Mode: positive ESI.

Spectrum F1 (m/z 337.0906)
(67.0548,0.05) = C5H7+
(71.0497,0.20) = C4H7O+
(95.0495,0.04) = C6H7O+
(113.0598,0.26) = C6H9O2+
(137.0233,0.04) = C7H5O3+
(151.0386,0.05) = C8H7O3+
(179.0341,0.05) = C9H7O4+
(189.0180,0.16)
(207.0283,1.00) = C10H7O5+
(208.0321,0.09)
(217.0499,0.04)
(259.0589,0.12) = C14H11O5+ loss of C2H6O3
(301.0701,0.06) = C16H13O6+ loss of 2 H2O
-> Ion formula probably C16H17O8+. RT 8.0 min.

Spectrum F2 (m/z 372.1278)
(69.0704,0.03)
(71.0497,0.05) = C4H7O+
(113.0597,0.24) = C6H9O2+
(131.0701,0.12) = C6H11O3+
(137.0230,0.03)
(179.0336,0.03)
(189.0177,0.09)
(207.0283,1.00) = C10H7O5+
(208.0316,0.07)
(225.0388,0.03)
-> Ion formula C16H22NO9+; adduct and structure open. RT 8.1 min.

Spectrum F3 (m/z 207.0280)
(73.0653,0.06)
(84.9601,0.11)
(125.9858,0.03)
(133.0281,0.09) = C8H5O2+ loss of C2H2O3
(137.0230,0.42) = C7H5O3+ loss of C3H2O2
(161.0229,0.27) = C9H5O3+ loss of CH2O2
(162.0262,0.02)
(163.0384,0.02)
(171.1015,0.03)
(179.0339,0.05) = C9H7O4+ loss of CO
(189.0177,1.00)
(190.0211,0.07)
(207.0284,0.47) = precursor
-> Ion formula C10H7O5+; adduct and structure open. RT 8.1 min.

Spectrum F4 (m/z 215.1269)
(55.0548,0.04) = C4H7+
(67.0546,0.05) = C5H7+
(69.0703,0.02) = C5H9+
(79.0547,0.04) = C6H7+
(81.0704,0.03) = C6H9+
(83.0861,0.02) = C6H11+
(95.0856,0.04) = C7H11+
(97.1016,0.09) = C7H13+
(107.0854,0.04) = C8H11+
(109.1016,0.07) = C8H13+
(125.0961,0.08) = C8H13O+ loss of C3H6O3
(127.1115,0.10) = C8H15O+ loss of C3H4O3
(133.1008,0.05) = C10H13+ loss of CH6O4
(135.0803,0.02) = C9H11O+ loss of C2H8O3
(151.1119,0.04) = C10H15O+ loss of CH2O2 + H2O
(171.1011,0.02) = C9H15O3+ loss of C2H4O
(179.1062,0.02) = C11H15O2+ loss of 2 H2O
(215.1270,1.00) = precursor
-> Ion formula C11H19O4+; adduct and structure open. RT 8.1 min.

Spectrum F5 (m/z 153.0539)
(59.0499,0.09)
(69.0339,0.04)
(73.0653,0.31)
(79.0546,0.04)
(89.0601,0.15)
(93.0701,0.06)
(95.0494,0.06) = C6H7O+ loss of C2H2O2
(107.0856,0.09)
(109.1015,0.04)
(111.0441,0.08) = C6H7O2+ loss of C2H2O
(111.0805,0.04)
(117.0908,0.06)
(125.0595,0.06) = C7H9O2+ loss of CO
(135.0437,1.00) = C8H7O2+ loss of H2O
(135.0800,0.04)
(135.1014,0.12)
(136.0470,0.06)
(153.0538,0.06) = precursor
-> Ion formula C8H9O3+; adduct and structure open. RT 8.1 min.

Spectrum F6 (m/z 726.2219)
(69.0704,0.04)
(71.0497,0.04)
(113.0597,0.34) = C6H9O2+
(131.0700,0.26) = C6H11O3+
(189.0179,0.03)
(207.0283,1.00) = C10H7O5+
(208.0313,0.06)
(225.0387,0.09) = C10H9O6+
(337.0900,0.07) = C16H17O8+
-> Ion formula probably C32H40NO18+. RT 8.1 min.

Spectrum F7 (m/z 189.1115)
(55.0549,0.23) = C4H7+
(67.0548,0.12) = C5H7+
(69.0340,0.06) = C4H5O+
(69.0704,0.09) = C5H9+
(79.0547,0.10) = C6H7+
(81.0703,0.08) = C6H9+
(83.0859,0.21) = C6H11+
(97.1014,1.00) = C7H13+ loss of C2H4O4
(107.0856,0.22) = C8H11+ loss of CH6O4
(125.0959,0.89) = C8H13O+ loss of CH2O2 + H2O
(126.0994,0.05)
(133.0284,0.06)
(135.0802,0.07) = C9H11O+ loss of 3 H2O
(149.0230,0.45)
(153.0906,0.05) = C9H13O2+ loss of 2 H2O
(161.0228,0.11)
(171.1010,0.25) = C9H15O3+ loss of H2O
(189.1119,0.13) = precursor
-> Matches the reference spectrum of Azelaic acid. Formula C9H16O4, ion [M+H]+, structure O=C(O)CCCCCCCC(=O)O. A positional isomer or stereoisomer could give the same spectrum. Compound class: Lipids and lipid-like molecules > Fatty Acyls. RT 8.1 min.

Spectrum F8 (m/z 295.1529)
(107.0860,0.04) = C8H11+
(115.0390,0.14) = C5H7O3+
(129.0180,0.13) = C5H5O4+
(133.0494,0.10) = C5H9O4+
(136.0754,0.29)
(149.0235,0.10) = C8H5O3+
(157.0492,1.00) = C7H9O4+
(158.0528,0.14)
(173.0960,0.08) = C12H13O+
(185.1315,0.12) = C14H17+
(203.1431,0.20) = C14H19O+ loss of C2H4O4
(213.1277,0.13) = C15H17O+ loss of CH6O4
(219.0650,0.33)
(231.1376,0.54) = C15H19O2+ loss of CH2O2 + H2O
(249.1476,0.13) = C15H21O3+ loss of CH2O2
(261.0759,0.07)
(277.1440,0.08) = C16H21O4+ loss of H2O
(295.1533,0.11) = precursor
-> Likely formula C16H22O5 ([M+H]+, ion C16H23O5+). RT 8.1 min.

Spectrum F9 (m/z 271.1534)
(67.0548,0.12) = C5H7+
(79.0546,0.09) = C6H7+
(81.0704,0.19) = C6H9+
(91.0544,0.37) = C7H7+
(93.0700,0.20) = C7H9+
(105.0702,0.12) = C8H9+
(107.0858,0.28) = C8H11+
(109.0648,0.10) = C7H9O+
(109.1013,0.35) = C8H13+
(131.0852,0.09) = C10H11+
(133.1009,1.00) = C10H13+
(151.1117,0.35) = C10H15O+
(161.0959,0.48) = C11H13O+
(165.0695,0.10)
(179.1066,0.29) = C11H15O2+ loss of C3H8O3
(183.0804,0.12) = C13H11O+ loss of CH12O4
(211.0758,0.21)
(217.1216,0.09) = C14H17O2+ loss of 3 H2O
-> Ion formula C14H23O5+; adduct and structure open. RT 8.1 min.

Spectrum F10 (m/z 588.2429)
(131.0489,0.05) = C9H7O+
(133.0648,0.05) = C9H9O+
(137.0594,1.00) = C8H9O2+
(149.0597,0.07) = C9H9O2+
(151.0755,0.10) = C9H11O2+
(161.0595,0.44) = C10H9O2+
(162.0667,0.06)
(163.0753,0.07) = C10H11O2+
(175.0747,0.09) = C11H11O2+
(187.0757,0.05) = C12H11O2+
(199.0754,0.06) = C13H11O2+
(213.0902,0.15) = C14H13O2+
(257.0803,0.19) = C15H13O4+
(285.1110,0.30) = C17H17O4+
(297.1116,0.07) = C18H17O4+
(303.1004,0.08) = C20H15O3+
(335.1266,0.17) = C21H19O4+
(353.1374,0.20) = C21H21O5+
-> Likely formula C30H34O11 ([M+NH4]+, ion C30H38NO11+). RT 8.1 min.

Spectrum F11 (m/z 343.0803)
(137.0595,0.03)
(181.0493,0.03)
(257.0439,0.35) = C14H9O5+ loss of C4H6O2
(258.0472,0.03)
(285.0387,1.00) = C15H9O6+ loss of C3H6O
(286.0422,0.12)
(343.0810,0.02) = precursor
-> Likely formula C18H14O7 ([M+H]+, ion C18H15O7+). RT 8.2 min.

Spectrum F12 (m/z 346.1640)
(75.0265,0.14)
(93.0369,0.04)
(137.0591,0.03)
(193.1577,0.05) = C13H21O+
(211.0748,1.00) = C14H11O2+
(211.1687,0.04)
(212.0782,0.10)
(225.0906,0.10) = C15H13O2+
(251.1055,0.07) = C17H15O2+ loss of C2H9NO3
(253.0852,0.32) = C16H13O3+ loss of C3H11NO2
(254.0891,0.03)
(269.1162,0.11) = C17H17O3+ loss of C2H7NO2
(275.1057,0.11) = C19H15O2+ loss of H9NO3
(283.1684,0.07)
(286.2188,0.05)
(293.1153,0.06)
(304.2294,0.10)
(311.1269,0.13) = C19H19O4+ loss of H2O + NH3
-> Likely formula C19H20O5 ([M+NH4]+, ion C19H24NO5+). Likely class: Diarylheptanoids. RT 8.2 min.
Candidates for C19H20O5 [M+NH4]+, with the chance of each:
  O=C1CCc2ccc(O)c(c2)-c2cc(ccc2O)CC(O)C(O)C1: 19%
  Casuarinondiol, O=C1CCC(O)Cc2ccc(O)c(c2)-c2cc(ccc2O)CC1O: 8%
  none of these: 73%

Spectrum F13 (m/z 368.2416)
(95.0860,0.18) = C7H11+
(107.0857,0.14) = C8H11+
(131.0855,0.16) = C10H11+
(157.1008,0.38) = C12H13+
(167.1067,0.15) = C10H15O2+
(175.1116,0.15) = C12H15O+
(195.1162,0.31) = C15H15+
(199.1482,0.19) = C15H19+
(211.1482,0.22)
(251.1789,0.93) = C19H23+
(252.1830,0.18)
(268.1779,0.16)
(269.1889,1.00) = C19H25O+ loss of CH9NO4
(279.1735,0.14) = C20H23O+ loss of H11NO4
(285.1841,0.21) = C19H25O2+ loss of CH9NO3
(287.2000,0.20) = C19H27O2+ loss of CH7NO3
(297.1845,0.22) = C20H25O2+ loss of H9NO3
(315.1938,0.34) = C20H27O3+ loss of 2 H2O + NH3
-> Likely formula C20H30O5 ([M+NH4]+, ion C20H34NO5+). RT 8.2 min.

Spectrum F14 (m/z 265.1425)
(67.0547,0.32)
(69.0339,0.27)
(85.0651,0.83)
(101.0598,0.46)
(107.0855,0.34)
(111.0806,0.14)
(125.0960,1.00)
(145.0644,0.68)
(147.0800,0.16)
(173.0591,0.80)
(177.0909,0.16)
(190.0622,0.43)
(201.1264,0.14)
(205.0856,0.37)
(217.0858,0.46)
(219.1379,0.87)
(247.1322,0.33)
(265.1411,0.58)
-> No confident match or formula. RT 8.2 min.

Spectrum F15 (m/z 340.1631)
(69.0704,0.23) = C5H9+
(137.0593,0.25) = C8H9O2+
(157.0755,0.23) = C10H9N2+
(185.0708,0.28) = C11H9N2O+
(213.0663,0.12) = C12H9N2O2+
(215.1434,0.11) = C15H19O+
(217.1226,0.16) = C14H17O2+
(226.0976,0.13) = C13H12N3O+
(231.1377,0.21) = C15H19O2+
(242.0915,0.32) = C13H12N3O2+ loss of C6H10O
(254.0915,0.41) = C14H12N3O2+ loss of C5H10O
(255.0753,0.67) = C14H11N2O3+ loss of C5H11N
(259.1329,0.31) = C16H19O3+ loss of C3H3N3
(266.0914,0.17) = C15H12N3O2+ loss of C4H10O
(271.0953,0.15) = C14H13N3O3+•
(272.1021,1.00) = C14H14N3O3+ loss of C5H8
(273.1064,0.14)
(284.1024,0.39) = C15H14N3O3+ loss of C4H8
-> Likely formula C19H21N3O3 ([M+H]+, ion C19H22N3O3+). Likely class: Carboxylic acids and derivatives. RT 8.2 min.
Candidates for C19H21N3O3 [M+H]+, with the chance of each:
  Cristatumin A, C=CC(C)(C)c1[nH]c2ccccc2c1C=C1NC(=O)C(CO)NC1=O: 34%
  C=CC(C)(C)c1[nH]c2ccccc2c1C=C1NC(=O)C(C)(O)NC1=O: 5%
  CC(C)=CCn1cc(C=C2NC(=O)C(CO)NC2=O)c2ccccc21 (in silico): 3%
  none of these: 58%

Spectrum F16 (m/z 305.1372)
(69.0705,0.67) = C5H9+
(75.0266,0.03)
(95.0856,0.03) = C7H11+
(107.0858,0.05) = C8H11+
(111.1169,0.61) = C8H15+
(112.1202,0.09)
(113.0603,0.07) = C6H9O2+
(137.0238,0.03)
(177.0544,0.67) = C10H9O3+
(178.0573,0.02)
(189.0544,0.07) = C11H9O3+
(199.1680,0.03)
(203.0705,0.08) = C12H11O3+
(217.1220,0.08) = C14H17O2+ loss of C3H4O3
(259.1319,0.15) = C16H19O3+ loss of CH2O2
(259.1700,0.03)
(286.2200,0.13)
(305.1378,1.00) = precursor
-> Likely formula C17H20O5 ([M+H]+, ion C17H21O5+). RT 8.3 min.
Candidates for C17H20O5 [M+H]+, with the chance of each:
  CC1(C(=O)O)CCCC2(C)c3ccc(O)c(O)c3C(=O)CC12 (in silico): 13%
  none of these: 87%

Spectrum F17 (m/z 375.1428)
(129.0697,0.08) = C10H9+
(137.0594,1.00) = C8H9O2+
(138.0627,0.05)
(143.0489,0.03) = C10H7O+
(149.0594,0.05) = C9H9O2+
(157.0645,0.08) = C11H9O+
(163.0752,0.03) = C10H11O2+
(174.0672,0.09)
(175.0749,0.14) = C11H11O2+
(187.0750,0.04) = C12H11O2+
(189.0906,0.17) = C12H13O2+
(233.0805,0.04) = C13H13O4+
(251.1060,0.03) = C17H15O2+
(279.1009,0.07) = C18H15O3+ loss of C2H8O4
(311.1270,0.04) = C19H19O4+ loss of CH2O2 + H2O
-> Level 3: C20H22O7 | [M+H]+ | Nortrachelogenin or isomer | c1(CC2COC(=O)C2(O)Cc2ccc(O)c(OC)c2)ccc(O)c(OC)c1. Belongs to Furanoid lignans. RT 8.3 min.

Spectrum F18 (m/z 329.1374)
(75.0267,0.09)
(91.0546,0.10) = C7H7+
(98.9845,0.23)
(131.0488,0.07) = C9H7O+
(137.0595,1.00) = C8H9O2+
(138.0625,0.05)
(143.0493,0.05) = C10H7O+
(149.0231,0.07) = C8H5O3+
(149.0597,0.12) = C9H9O2+
(163.0754,0.10) = C10H11O2+
(167.0702,0.06) = C9H11O3+
(175.0750,0.19) = C11H11O2+
(209.1161,0.07) = C12H17O3+
(211.0751,0.21) = C14H11O2+
(251.1062,0.10) = C17H15O2+ loss of C2H6O3
(279.1009,0.20) = C18H15O3+ loss of CH6O2
(311.0538,0.11)
(311.1276,0.09) = C19H19O4+ loss of H2O
-> Ion formula probably C19H21O5+. RT 8.3 min.

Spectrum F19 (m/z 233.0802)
(111.0440,0.10) = C6H7O2+
(120.0808,0.41)
(129.0696,0.50) = C10H9+
(131.0853,0.12) = C10H11+
(143.0492,0.13) = C10H7O+ loss of C3H6O3
(157.0645,0.52) = C11H9O+ loss of C2H4O3
(173.0811,0.24)
(173.1324,0.10)
(174.0673,0.65) = C11H10O2+•
(175.0750,1.00) = C11H11O2+ loss of C2H2O2
(187.0753,0.30) = C12H11O2+ loss of CH2O2
(189.0906,0.71) = C12H13O2+ loss of CO2
(191.0696,0.37) = C11H11O3+ loss of C2H2O
(197.1329,0.11)
(215.0699,0.24) = C13H11O3+ loss of H2O
(215.1430,0.12)
(217.1064,0.38)
(233.0804,0.85) = precursor
-> The ion is best explained as C13H13O4+. RT 8.3 min.

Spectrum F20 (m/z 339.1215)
(137.0595,0.39) = C8H9O2+
(151.0388,0.08) = C8H7O3+
(151.0753,0.07) = C9H11O2+
(162.0671,0.04)
(165.0542,1.00) = C9H9O3+
(166.0577,0.04)
(177.0542,0.24) = C10H9O3+
(187.0760,0.04)
(255.0760,0.08)
(257.1535,0.07)
(259.1336,0.06)
(261.0893,0.04)
(272.1030,0.08)
(279.1000,0.12) = C18H15O3+ loss of C2H4O2
(307.0963,0.08) = C19H15O4+ loss of CH4O
(311.1273,0.12) = C19H19O4+ loss of CO
(321.1114,0.23) = C20H17O4+ loss of H2O
(339.1201,0.21) = precursor
-> Ion formula C20H19O5+; adduct and structure open. RT 8.3 min.

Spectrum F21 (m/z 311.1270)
(107.0855,0.08) = C8H11+
(109.0647,0.10) = C7H9O+
(123.0801,0.11) = C8H11O+
(137.0594,0.88) = C8H9O2+
(149.0592,0.17) = C9H9O2+
(187.0747,0.08) = C12H11O2+
(211.0746,0.13) = C14H11O2+
(219.0795,0.15) = C16H11O+ loss of C3H8O3
(229.1583,0.15)
(247.0750,0.18) = C17H11O2+ loss of C2H8O2
(247.1686,0.58)
(248.1717,0.11)
(251.1060,0.48) = C17H15O2+ loss of C2H4O2
(252.1086,0.10)
(279.1007,1.00) = C18H15O3+ loss of CH4O
(280.1065,0.21)
(296.1040,0.08)
(311.1264,0.62) = precursor
-> Ion formula C19H19O4+; adduct and structure open. RT 8.3 min.

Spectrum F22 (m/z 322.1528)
(130.0651,0.11) = C9H8N+
(139.0500,0.11) = C6H7N2O2+
(144.0804,0.50) = C10H10N+
(158.0956,0.20) = C11H12N+
(163.0499,0.15) = C8H7N2O2+
(170.0959,1.00) = C12H12N+
(177.1024,0.13) = C10H13N2O+
(182.0961,0.26) = C13H12N+
(183.1033,0.18) = C13H13N+•
(184.1118,0.15) = C13H14N+
(196.1117,0.44) = C14H14N+
(205.0968,0.78) = C11H13N2O2+
(208.1119,0.19) = C15H14N+
(254.0916,0.43) = C14H12N3O2+ loss of C5H8
(259.1325,0.41) = C14H17N3O2+•
(279.0989,0.19) = C16H13N3O2+•
(280.1070,0.43) = C16H14N3O2+ loss of C3H6
(322.1530,0.63) = precursor
-> Ion formula C19H20N3O2+; adduct and structure open. RT 8.4 min.

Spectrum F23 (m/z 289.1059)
(119.0856,0.03)
(133.0278,0.04)
(135.0800,0.04)
(137.0593,0.09) = C8H9O2+
(153.0906,0.04) = C9H13O2+
(191.1419,0.04)
(209.1529,0.12)
(219.1379,0.04)
(227.1422,0.08)
(229.0856,0.03)
(243.1010,0.22) = C15H15O3+ loss of CH2O2
(247.0957,1.00) = C14H15O4+ loss of C2H2O
(248.0991,0.08)
(256.0724,0.05)
(271.0955,0.93) = C16H15O4+ loss of H2O
(272.0987,0.09)
(273.1487,0.04)
(289.1057,0.60) = precursor
-> Likely formula C16H16O5 ([M+H]+, ion C16H17O5+). RT 8.4 min.
Candidates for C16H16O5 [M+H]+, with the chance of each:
  COc1cc(O)cc2cc3c(c(O)c12)C(=O)CC(C)(O)C3: 6%
  Torosachrysone, COc1cc(O)c2c(O)c3c(cc2c1)CC(C)(O)CC3=O: 4%
  none of these: 90%

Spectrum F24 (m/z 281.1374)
(81.0339,0.71) = C5H5O+
(81.0703,0.14) = C6H9+
(85.0288,0.25) = C4H5O2+
(95.0857,0.22) = C7H11+
(99.0806,0.13) = C6H11O+
(101.0598,0.40) = C5H9O2+
(117.0698,0.12) = C9H9+
(120.0807,0.13)
(123.0803,1.00) = C8H11O+
(141.0906,0.78) = C8H13O2+
(145.0643,0.20) = C10H9O+
(149.0228,0.18) = C8H5O3+
(150.0264,0.18)
(151.0748,0.11) = C9H11O2+
(163.0748,0.44) = C10H11O2+
(165.0542,0.13) = C9H9O3+
(245.1167,0.12) = C15H17O3+ loss of 2 H2O
(263.1269,0.41) = C15H19O4+ loss of H2O
-> Level 4: C15H20O5 | [M+H]+. RT 8.4 min.

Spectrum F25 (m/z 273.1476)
(93.0703,0.06) = C7H9+
(107.0856,0.07) = C8H11+
(125.0959,0.07) = C8H13O+
(133.0646,0.17) = C9H9O+
(135.0801,0.10) = C9H11O+
(147.0803,0.05) = C10H11O+
(153.0907,0.11) = C9H13O2+
(157.0757,0.09)
(171.0800,0.19) = C12H11O+
(185.0705,0.08)
(191.1427,0.07) = C13H19O+ loss of C4H2O2
(197.0958,0.08) = C14H13O+ loss of C3H8O2
(209.1529,0.08)
(227.1424,1.00) = C16H19O+ loss of CH2O2
(228.1457,0.12)
(255.0748,0.06)
(255.1381,0.05) = C17H19O2+ loss of H2O
(273.1480,0.17) = precursor
-> Ion formula C17H21O3+; adduct and structure open. RT 8.4 min.

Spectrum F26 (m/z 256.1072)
(95.0856,0.03)
(105.0335,0.03) = C7H5O+
(130.0646,0.05) = C9H8N+
(131.0850,0.02) = C10H11+
(157.0757,0.11) = C10H9N2+ loss of C4H5NO2
(163.0748,0.06) = C10H11O2+ loss of C4H3N3
(183.0910,0.10) = C12H11N2+ loss of C2H3NO2
(185.0705,0.29) = C11H9N2O+ loss of C3H5NO
(185.1068,0.09) = C12H13N2+ loss of C2HNO2
(186.0732,0.03)
(195.0910,0.04) = C13H11N2+ loss of CH3NO2
(197.0954,0.03)
(211.0867,0.04) = C13H11N2O+ loss of CH3NO
(215.0309,0.03)
(228.1122,0.08) = C13H14N3O+ loss of CO
(238.0955,0.05)
(239.0812,0.11) = C14H11N2O2+ loss of NH3
(256.1073,1.00) = precursor
-> Ion formula C14H14N3O2+; adduct and structure open. RT 8.4 min.

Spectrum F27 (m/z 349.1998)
(67.0548,0.30) = C5H7+
(81.0703,0.29) = C6H9+
(95.0857,0.21) = C7H11+
(107.0857,0.21) = C8H11+
(109.1013,0.48) = C8H13+
(125.0960,0.21) = C8H13O+
(149.1320,0.31) = C11H17+
(155.1061,1.00) = C9H15O2+
(173.1172,0.30) = C9H17O3+
(195.1378,0.28) = C12H19O2+
(215.1426,0.21) = C15H19O+
(257.1890,0.40) = C18H25O+ loss of C2H4O4
(267.1729,0.20) = C19H23O+ loss of CH6O4
(277.2153,0.28) = C18H29O2+ loss of C2O3
(285.1840,0.29) = C19H25O2+ loss of CH2O2 + H2O
(303.1946,0.21) = C19H27O3+ loss of CH2O2
(315.1940,0.51)
(331.1885,0.33) = C20H27O4+ loss of H2O
-> Ion formula C20H29O5+; adduct and structure open. RT 8.4 min.

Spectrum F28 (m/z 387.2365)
(55.0548,0.33) = C4H7+
(79.0547,0.31) = C6H7+
(81.0702,0.12) = C6H9+
(83.0859,0.23) = C6H11+
(97.1014,0.92) = C7H13+
(107.0857,0.42) = C8H11+
(125.0960,1.00) = C8H13O+
(137.0591,0.12) = C8H9O2+
(141.0911,0.10) = C8H13O2+
(153.0904,0.23) = C9H13O2+
(167.1068,0.33) = C10H15O2+
(171.1011,0.68) = C9H15O3+
(189.1123,0.40) = C9H17O4+
(287.2007,0.29) = C19H27O2+
(296.0664,0.46)
(315.1951,0.12) = C20H27O3+ loss of H8O4
(333.2044,0.26) = C20H29O4+ loss of 3 H2O
(346.1548,0.12)
-> Ion formula C20H35O7+; adduct and structure open. RT 8.4 min.

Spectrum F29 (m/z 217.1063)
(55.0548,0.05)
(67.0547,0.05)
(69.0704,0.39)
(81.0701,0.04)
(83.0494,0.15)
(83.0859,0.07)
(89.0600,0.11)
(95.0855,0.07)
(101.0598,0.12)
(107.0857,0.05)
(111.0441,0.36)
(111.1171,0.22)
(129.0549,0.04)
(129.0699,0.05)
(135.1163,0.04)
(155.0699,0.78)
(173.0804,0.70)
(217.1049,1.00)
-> Unassigned. RT 8.4 min.

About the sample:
The study covers: Bacteria, Fungi
Mass spectrometer: Q Exactive Plus
Run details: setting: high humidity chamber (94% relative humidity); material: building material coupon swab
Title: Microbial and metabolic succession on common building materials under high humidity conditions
Tags: metabolomics, built environment
